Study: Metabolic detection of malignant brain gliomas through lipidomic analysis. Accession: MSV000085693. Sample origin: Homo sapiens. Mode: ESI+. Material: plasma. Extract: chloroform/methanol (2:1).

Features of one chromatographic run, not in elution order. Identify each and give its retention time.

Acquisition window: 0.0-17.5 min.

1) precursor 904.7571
[81.0705,999] (C6H9+);
[95.0861,839] (C7H11+);
[67.0550,802] (C5H7+);
[93.0704,493] (C7H9+);
[109.1016,434] (C8H13+);
[575.5023,426] (C37H67O4+);
[83.0861,412] (C6H11+);
[69.0707,386] (C5H9+);
[79.0550,384] (C6H7+);
[613.4847,348];
[71.0862,334] (C5H11+);
[577.5163,310];
[121.1016,304] (C9H13+);
[88.1127,292];
[119.0857,287] (C9H11+);
[107.0860,272] (C8H11+);
[97.1017,235] (C7H13+);
[105.0704,229] (C8H9+);
[293.2103,221] (C18H29O3+);
[135.1171,202] (C10H15+);
[85.1017,201] (C6H13+);
[147.1166,191] (C11H15+)
2) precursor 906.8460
[605.5491,999] (C39H73O4+);
[95.0859,564] (C7H11+);
[607.5639,543] (C39H75O4+);
[606.5526,458];
[81.0705,410] (C6H9+);
[71.0862,330] (C5H11+);
[67.0550,325] (C5H7+);
[83.0862,323] (C6H11+);
[69.0705,314] (C5H9+);
[109.1015,257] (C8H13+);
[577.5244,246] (C37H69O4+);
[633.5812,228] (C41H77O4+);
[85.1018,222] (C6H13+);
[97.1016,186] (C7H13+);
[608.5665,160];
[88.1127,139];
[135.1172,135] (C10H15+);
[74.0971,133];
[123.1173,132] (C9H15+);
[93.0702,117] (C7H9+);
[121.1015,114] (C9H13+);
[578.5219,114]
3) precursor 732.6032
[369.3513,999] (C27H45+);
[147.1168,226] (C11H15+);
[370.3545,199];
[161.1325,186] (C12H17+);
[95.0861,174] (C7H11+);
[109.1015,150] (C8H13+);
[81.0705,129] (C6H9+);
[135.1171,119] (C10H15+);
[175.1481,105] (C13H19+);
[133.1014,85] (C10H13+);
[83.0862,82] (C6H11+);
[121.1014,77] (C9H13+);
[69.0706,71] (C5H9+);
[107.0858,67] (C8H11+);
[119.0856,66] (C9H11+);
[93.0703,64] (C7H9+);
[97.1016,63] (C7H13+);
[105.0702,61] (C8H9+);
[149.1322,60] (C11H17+);
[123.1169,60] (C9H15+);
[71.0862,53] (C5H11+);
[67.0549,53] (C5H7+)
4) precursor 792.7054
[95.0860,999] (C7H11+);
[495.4409,939] (C31H59O4+);
[81.0705,919] (C6H9+);
[519.4409,734] (C33H59O4+);
[575.5035,635] (C37H67O4+);
[67.0550,616] (C5H7+);
[71.0863,572] (C5H11+);
[109.1016,568] (C8H13+);
[547.4724,568] (C35H63O4+);
[83.0862,466] (C6H11+);
[57.0707,445] (C4H9+);
[69.0706,428] (C5H9+);
[521.4567,410] (C33H61O4+);
[85.1018,345] (C6H13+);
[493.4259,317] (C31H57O4+);
[97.1017,252] (C7H13+);
[93.0704,246] (C7H9+);
[88.1127,245];
[121.1014,235] (C9H13+);
[123.1171,233] (C9H15+);
[496.4447,188];
[184.0735,172]
5) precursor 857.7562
[857.7565,999] (C53H102NaO6+ (precursor));
[71.0862,115] (C5H11+);
[95.0861,106] (C7H11+);
[81.0705,93] (C6H9+);
[579.5353,70];
[85.1019,66] (C6H13+);
[601.5178,55] (C37H70NaO4+);
[83.0862,50] (C6H11+);
[67.0548,47] (C5H7+);
[551.5031,47];
[109.1016,39] (C8H13+);
[97.1019,35] (C7H13+);
[69.0705,34] (C5H9+);
[573.4879,29] (C35H66NaO4+);
[123.1172,27] (C9H15+);
[582.5486,19];
[580.5414,12];
[74.0971,10];
[137.1331,10] (C10H17+);
[239.2384,10] (C16H31O+);
[602.5195,9];
[111.1173,8] (C8H15+)
6) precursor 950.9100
[88.1126,999];
[102.1285,141];
[81.0707,118] (C6H9+);
[95.0863,96] (C7H11+);
[67.0552,92] (C5H7+);
[184.0738,82];
[89.1164,49];
[83.0864,48] (C6H11+);
[107.0860,43] (C8H11+);
[69.0707,43] (C5H9+);
[91.0546,40];
[121.1019,38];
[913.7860,35];
[109.1016,34];
[97.1017,34];
[93.0707,33];
[85.1020,31];
[576.9088,26];
[131.0863,25];
[105.0707,25];
[594.6047,25];
[871.6960,25]
7) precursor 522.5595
[522.5609,999] (C35H72NO+ (precursor));
[270.2790,101] (C17H36NO+);
[284.3310,41] (C19H42N+);
[57.0707,29] (C4H9+);
[71.0862,24] (C5H11+);
[102.0917,16] (C5H12NO+);
[298.3104,13] (C19H40NO+);
[116.1072,11] (C6H14NO+);
[85.1017,9] (C6H13+);
[271.2831,9];
[88.0761,6] (C4H10NO+);
[58.0294,5] (C2H4NO+)
8) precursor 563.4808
[563.4824,999] (C39H63O2+ (precursor));
[95.0861,301] (C7H11+);
[81.0706,284] (C6H9+);
[145.1013,182] (C11H13+);
[109.1015,170] (C8H13+);
[131.0857,147] (C10H11+);
[159.1168,141] (C12H15+);
[93.0705,123] (C7H9+);
[107.0860,114] (C8H11+);
[69.0707,107] (C5H9+);
[133.1015,97] (C10H13+);
[105.0705,96] (C8H9+);
[67.0550,96] (C5H7+);
[121.1015,91] (C9H13+);
[157.1008,83] (C12H13+);
[147.1166,80] (C11H15+);
[119.0857,76] (C9H11+);
[135.1172,75] (C10H15+);
[83.0862,70] (C6H11+);
[123.1171,65] (C9H15+);
[287.2001,63] (C19H27O2+);
[91.0549,61] (C7H7+)
9) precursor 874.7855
[575.5032,999] (C37H67O4+);
[601.5186,935] (C39H69O4+);
[95.0860,920] (C7H11+);
[577.5190,890] (C37H69O4+);
[81.0705,832] (C6H9+);
[67.0550,692] (C5H7+);
[109.1016,481] (C8H13+);
[69.0706,401] (C5H9+);
[83.0862,390] (C6H11+);
[576.5063,375];
[93.0704,261] (C7H9+);
[578.5220,259];
[97.1017,242] (C7H13+);
[121.1013,239] (C9H13+);
[123.1171,239] (C9H15+);
[602.5210,228];
[71.0862,220] (C5H11+);
[135.1169,213] (C10H15+);
[79.0549,191] (C6H7+);
[85.1019,143] (C6H13+);
[107.0861,142] (C8H11+);
[263.2367,142] (C18H31O+)
10) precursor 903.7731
[95.0860,999] (C7H11+);
[81.0705,966] (C6H9+);
[69.0706,682] (C5H9+);
[67.0550,641] (C5H7+);
[629.4741,632];
[83.0861,576] (C6H11+);
[109.1016,553] (C8H13+);
[630.4781,464];
[71.0863,452] (C5H11+);
[313.2737,416] (C19H37O3+);
[549.4873,358];
[603.4562,353];
[97.1018,340] (C7H13+);
[550.4900,328];
[577.5186,325];
[121.1015,318] (C9H13+);
[93.0704,313] (C7H9+);
[123.1169,305] (C9H15+);
[88.1127,300] (C5H14N+);
[85.1018,290] (C6H13+);
[107.0861,276] (C8H11+);
[135.1167,265] (C10H15+)

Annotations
1 (904.7571): Ion formula C55H102NO8+; adduct and structure open. Confidence 0.96. RT 11.7 min.
2 (906.8460): Ion formula C57H112NO6+; adduct and structure open. Confidence 0.99. RT 13.8 min.
3 (732.6032): Ion formula C47H83KNO2+; adduct and structure open. Another ion of the same compound would help confirm this. Confidence 0.91. RT 13.5 min.
4 (792.7054): Ion formula C49H94NO6+; adduct and structure open. RT 12.4 min.
5 (857.7562): Best ion formula, uncertain: C53H102NaO6+. RT 13.5 min.
6 (950.9100): Ion formula C60H120NO6+; adduct and structure open. RT 13.8 min.
7 (522.5595): Likely formula C35H71NO ([M+H]+, ion C35H72NO+). Confidence 0.75. RT 11.9 min.
Ranked candidates for C35H71NO [M+H]+: CCCCCCCCCCCCCCCCCCN(C)C(=O)CCCCCCCCCCCCCCC (in silico): 0.18 | N-octadecylheptadecanamide, CCCCCCCCCCCCCCCCCCNC(=O)CCCCCCCCCCCCCCCC: 0.03 | not listed: 0.79
8 (563.4808): Level 4: C39H63O2+. RT 11.7 min.
9 (874.7855): Ion formula C55H104NO6+; adduct and structure open. RT 14.4 min.
10 (903.7731): Ion formula C55H103N2O7+; adduct and structure open. Another ion of the same compound would help confirm this. Confidence 0.91. RT 11.9 min.
